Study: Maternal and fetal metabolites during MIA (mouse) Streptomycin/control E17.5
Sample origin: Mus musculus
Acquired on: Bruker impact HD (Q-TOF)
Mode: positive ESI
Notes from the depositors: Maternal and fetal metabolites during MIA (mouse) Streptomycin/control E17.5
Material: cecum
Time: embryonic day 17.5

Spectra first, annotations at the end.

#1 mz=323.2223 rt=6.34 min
123.0448:100[C7H7O2+] 305.2111:91[C19H29O3+ (loss of H2O)] 323.2234:35[precursor] 306.2168:29 277.2156:7[C18H29O2+ (loss of CH2O2)] 137.0583:6 149.0594:5[C9H9O2+] 124.0506:5
#2 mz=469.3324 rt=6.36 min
469.3320:100[precursor] 373.2380:33[C23H33O4+ (loss of C7H12)] 191.1800:28[C14H23+] 385.2339:23 109.1011:23[C8H13+] 173.1315:21 189.1636:17[C14H21+] 121.1006:16[C9H13+] 233.1522:16 455.3192:16
#3 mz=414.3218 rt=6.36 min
414.3219:100[precursor] 119.0864:9[C9H11+] 193.1986:8 211.2052:7[C14H27O+] 95.0859:6[C7H11+] 357.2787:6 109.1017:5[C8H13+] 123.1185:4 85.0298:4 144.1031:4
#4 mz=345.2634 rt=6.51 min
309.2420:100[C19H33O3+ (loss of 2 H2O)] 277.2159:70[C18H29O2+ (loss of CH8O3)] 343.2308:47 310.2495:29 325.2232:18 343.7323:17 259.2072:16 334.2285:15 133.1007:13[C10H13+] 327.2508:12
#5 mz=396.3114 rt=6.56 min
396.3111:100[precursor] 85.0292:23[C4H5O2+] 144.1030:3 394.2915:2 81.0703:2[C6H9+] 337.2389:2 137.1315:1 119.0857:1[C9H11+] 86.0305:1 157.0494:1[C7H9O4+]
#6 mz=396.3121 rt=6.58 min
396.3112:100[precursor] 85.0292:21[C4H5O2+] 144.1015:3[C7H14NO2+] 394.2953:2 121.1022:2[C9H13+] 97.1042:2 217.1952:1[C16H25+] 95.0853:1[C7H11+] 175.1489:1[C13H19+] 337.2379:1[C20H33O4+ (loss of C3H9N)]
#7 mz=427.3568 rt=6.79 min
427.3567:100[precursor] 409.3466:43[C29H45O+ (loss of H2O)] 189.1633:21[C14H21+] 177.1637:21[C13H21+] 201.1634:20[C15H21+] 233.1906:19[C16H25O+] 191.1783:19 219.1742:18[C15H23O+] 149.1325:17[C11H17+] 161.1327:16[C12H17+]
#8 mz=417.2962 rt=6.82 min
312.2529:100[C18H34NO3+] 399.2853:77[C21H39N2O5+ (loss of H2O)] 106.0508:47[C3H8NO3+] 145.0607:37[C5H9N2O3+] 119.0864:32[C9H11+] 417.2956:26[precursor] 163.0711:24[C5H11N2O4+] 284.2623:17 313.2609:15 237.2203:12

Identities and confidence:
1 (323.2223): Likely formula C19H30O4 ([M+H]+, ion C19H31O4+).
Structure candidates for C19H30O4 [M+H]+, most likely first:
O=C(O)CCCCCCCCCCCCc1cc(O)cc(O)c1 (in silico) (0.17)
none of these (0.83)
2 (469.3324): Ion formula C30H45O4+; adduct and structure open.
3 (414.3218): Lipid: CAR 16:1;O (C23H43NO5, [M+H]+).
4 (345.2634): Ion formula C19H37O5+; adduct and structure open.
5 (396.3114): Lipid: CAR 16:2 (C23H41NO4, [M+H]+).
6 (396.3121): CAR 16:2, C23H41NO4, [M+H]+; acylcarnitine by its class-specific fragments.
7 (427.3568): Ion formula C29H47O2+; adduct and structure open.
8 (417.2962): Likely formula C21H40N2O6 ([M+H]+, ion C21H41N2O6+). Class: Carboxylic acids and derivatives. Confidence 0.94.
Structure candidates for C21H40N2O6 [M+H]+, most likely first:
CCCCCCCCCCCCCC(O)CC(=O)NCC(=O)NC(CO)C(=O)O (in silico) (0.20)
CC(C)CCCCCCCCCCC(O)CC(=O)NCC(=O)NC(CO)C(=O)O (in silico) (0.04)
none of these (0.76)
